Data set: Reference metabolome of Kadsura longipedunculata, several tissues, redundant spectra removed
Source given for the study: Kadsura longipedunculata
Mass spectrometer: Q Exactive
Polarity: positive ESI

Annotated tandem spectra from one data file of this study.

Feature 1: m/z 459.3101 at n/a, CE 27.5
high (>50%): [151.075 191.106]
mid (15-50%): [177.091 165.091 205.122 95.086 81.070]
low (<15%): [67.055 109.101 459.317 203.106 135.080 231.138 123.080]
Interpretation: Composition C28H43O5+; not identified further. Class: Prenol lipids. (p = 0.98).
Peak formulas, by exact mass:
- 231.138: C15H19O2+
- 205.122: C13H17O2+
- 203.106: C13H15O2+
- 191.106: C12H15O2+
- 177.091: C11H13O2+
- 165.091: C10H13O2+
- 151.075: C9H11O2+
- 135.080: C9H11O+
- 123.080: C8H11O+
- 109.101: C8H13+
- 95.086: C7H11+
- 81.070: C6H9+
- 67.055: C5H7+

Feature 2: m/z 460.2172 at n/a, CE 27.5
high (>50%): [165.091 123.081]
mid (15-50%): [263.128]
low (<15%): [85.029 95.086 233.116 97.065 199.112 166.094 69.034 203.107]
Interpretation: Tentative composition C21H34NO10+. (p = 0.66).
Peak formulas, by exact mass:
- 263.128: C15H19O4+
- 165.091: C10H13O2+
- 123.081: C8H11O+
- 95.086: C7H11+
- 85.029: C4H5O2+

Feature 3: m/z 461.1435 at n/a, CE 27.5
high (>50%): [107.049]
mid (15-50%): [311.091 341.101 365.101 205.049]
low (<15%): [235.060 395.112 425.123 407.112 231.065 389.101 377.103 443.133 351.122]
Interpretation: Likely formula C23H24O10 ([M+H]+, ion C23H25O10+). (p = 1.00).
Peak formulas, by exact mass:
- 443.133: C23H23O9+
- 425.123: C23H21O8+
- 407.112: C23H19O7+
- 395.112: C22H19O7+
- 389.101: C23H17O6+
- 377.103: C22H17O6+
- 365.101: C21H17O6+
- 341.101: C19H17O6+
- 311.091: C18H15O5+
- 235.060: C12H11O5+
- 231.065: C13H11O4+
- 205.049: C11H9O4+
- 107.049: C7H7O+

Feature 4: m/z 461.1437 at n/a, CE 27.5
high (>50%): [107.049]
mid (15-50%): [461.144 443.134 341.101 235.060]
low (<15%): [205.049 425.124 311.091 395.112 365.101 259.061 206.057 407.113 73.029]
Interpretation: Composition C23H25O10+; not identified further. (p = 1.00).
Peak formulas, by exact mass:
- 461.144: C23H25O10+ precursor
- 443.134: C23H23O9+
- 425.124: C23H21O8+
- 395.112: C22H19O7+
- 365.101: C21H17O6+
- 341.101: C19H17O6+
- 311.091: C18H15O5+
- 259.061: C14H11O5+
- 235.060: C12H11O5+
- 205.049: C11H9O4+
- 107.049: C7H7O+

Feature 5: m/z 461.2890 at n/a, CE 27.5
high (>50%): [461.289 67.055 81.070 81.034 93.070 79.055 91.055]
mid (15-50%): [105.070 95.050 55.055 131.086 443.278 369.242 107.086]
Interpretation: Composition C27H41O6+; not identified further. (p = 0.97).
Peak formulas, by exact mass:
- 461.289: C27H41O6+ precursor
- 443.278: C27H39O5+
- 369.242: C24H33O3+
- 131.086: C10H11+
- 107.086: C8H11+
- 105.070: C8H9+
- 95.050: C6H7O+
- 93.070: C7H9+
- 91.055: C7H7+
- 81.070: C6H9+
- 81.034: C5H5O+
- 79.055: C6H7+
- 67.055: C5H7+
- 55.055: C4H7+

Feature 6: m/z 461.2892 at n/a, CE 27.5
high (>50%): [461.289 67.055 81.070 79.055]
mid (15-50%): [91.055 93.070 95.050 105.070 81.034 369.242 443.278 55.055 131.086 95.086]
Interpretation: Composition C27H41O6+; not identified further. (p = 0.97).
Peak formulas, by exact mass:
- 461.289: C27H41O6+ precursor
- 443.278: C27H39O5+
- 369.242: C24H33O3+
- 131.086: C10H11+
- 105.070: C8H9+
- 95.086: C7H11+
- 95.050: C6H7O+
- 93.070: C7H9+
- 91.055: C7H7+
- 81.070: C6H9+
- 81.034: C5H5O+
- 79.055: C6H7+
- 67.055: C5H7+
- 55.055: C4H7+

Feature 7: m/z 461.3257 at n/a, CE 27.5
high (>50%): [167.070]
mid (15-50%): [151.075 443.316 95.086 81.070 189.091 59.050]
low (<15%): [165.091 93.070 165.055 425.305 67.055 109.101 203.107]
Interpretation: Composition C28H45O5+; not identified further. (p = 0.99).
Peak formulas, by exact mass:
- 443.316: C28H43O4+
- 425.305: C28H41O3+
- 203.107: C13H15O2+
- 189.091: C12H13O2+
- 167.070: C9H11O3+
- 165.091: C10H13O2+
- 165.055: C9H9O3+
- 151.075: C9H11O2+
- 109.101: C8H13+
- 95.086: C7H11+
- 93.070: C7H9+
- 81.070: C6H9+
- 67.055: C5H7+
- 59.050: C3H7O+

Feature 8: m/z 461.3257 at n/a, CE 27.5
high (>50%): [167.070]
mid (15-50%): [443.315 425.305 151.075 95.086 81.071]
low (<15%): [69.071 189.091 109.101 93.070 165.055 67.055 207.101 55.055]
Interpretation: Composition C28H45O5+; not identified further. (p = 0.97).
Peak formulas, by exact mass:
- 443.315: C28H43O4+
- 425.305: C28H41O3+
- 207.101: C12H15O3+
- 189.091: C12H13O2+
- 167.070: C9H11O3+
- 165.055: C9H9O3+
- 151.075: C9H11O2+
- 109.101: C8H13+
- 95.086: C7H11+
- 93.070: C7H9+
- 81.071: C6H9+
- 69.071: C5H9+
- 67.055: C5H7+
- 55.055: C4H7+

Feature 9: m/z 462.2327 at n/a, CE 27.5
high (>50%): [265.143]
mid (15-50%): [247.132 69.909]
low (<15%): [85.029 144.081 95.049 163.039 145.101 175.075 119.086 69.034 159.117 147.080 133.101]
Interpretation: Likely formula C21H32O10 ([M+NH4]+, ion C21H36NO10+). (p = 0.97).
Peak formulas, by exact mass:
- 265.143: C15H21O4+
- 247.132: C15H19O3+
- 175.075: C11H11O2+
- 163.039: C9H7O3+
- 159.117: C12H15+
- 147.080: C10H11O+
- 145.101: C11H13+
- 133.101: C10H13+
- 119.086: C9H11+
- 95.049: C6H7O+
- 85.029: C4H5O2+
- 69.034: C4H5O+
Chance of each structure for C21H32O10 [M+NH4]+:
- dihydrophaseic acid 4-O-glucoside, CC(C=CC1(O)C2(C)COC1(C)CC(OC1OC(CO)C(O)C(O)C1O)C2)=CC(=O)O: 0.09
- CC1C2(OC3OC(CO)C(O)C(O)C3O)CC34CC(=O)OC3(CC(O)C4C)C1(C)CO2: 0.07
- other: 0.84

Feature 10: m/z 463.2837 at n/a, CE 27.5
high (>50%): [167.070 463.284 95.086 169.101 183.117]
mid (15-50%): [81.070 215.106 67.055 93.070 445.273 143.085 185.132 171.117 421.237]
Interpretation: Tentative composition C30H39O4+. (p = 0.80).
Peak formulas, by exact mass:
- 463.284: C30H39O4+ precursor
- 445.273: C30H37O3+
- 421.237: C27H33O4+
- 215.106: C14H15O2+
- 185.132: C14H17+
- 183.117: C14H15+
- 171.117: C13H15+
- 169.101: C13H13+
- 167.070: C9H11O3+
- 143.085: C11H11+
- 95.086: C7H11+
- 93.070: C7H9+
- 81.070: C6H9+
- 67.055: C5H7+

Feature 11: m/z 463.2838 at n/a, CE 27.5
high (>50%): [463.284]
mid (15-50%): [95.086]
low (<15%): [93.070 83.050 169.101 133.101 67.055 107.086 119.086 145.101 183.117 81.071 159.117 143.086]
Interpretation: Composition C30H39O4+; not identified further. (p = 0.99).
Peak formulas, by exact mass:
- 463.284: C30H39O4+ precursor
- 183.117: C14H15+
- 169.101: C13H13+
- 159.117: C12H15+
- 145.101: C11H13+
- 143.086: C11H11+
- 133.101: C10H13+
- 119.086: C9H11+
- 107.086: C8H11+
- 95.086: C7H11+
- 93.070: C7H9+
- 83.050: C5H7O+
- 81.071: C6H9+
- 67.055: C5H7+

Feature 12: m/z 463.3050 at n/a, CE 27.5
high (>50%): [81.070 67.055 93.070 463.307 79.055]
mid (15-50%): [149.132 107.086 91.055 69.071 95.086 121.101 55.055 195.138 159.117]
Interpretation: Composition C27H43O6+; not identified further. (p = 0.95).
Peak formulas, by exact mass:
- 463.307: C27H43O6+ precursor
- 195.138: C12H19O2+
- 159.117: C12H15+
- 149.132: C11H17+
- 121.101: C9H13+
- 107.086: C8H11+
- 95.086: C7H11+
- 93.070: C7H9+
- 91.055: C7H7+
- 81.070: C6H9+
- 79.055: C6H7+
- 69.071: C5H9+
- 67.055: C5H7+
- 55.055: C4H7+
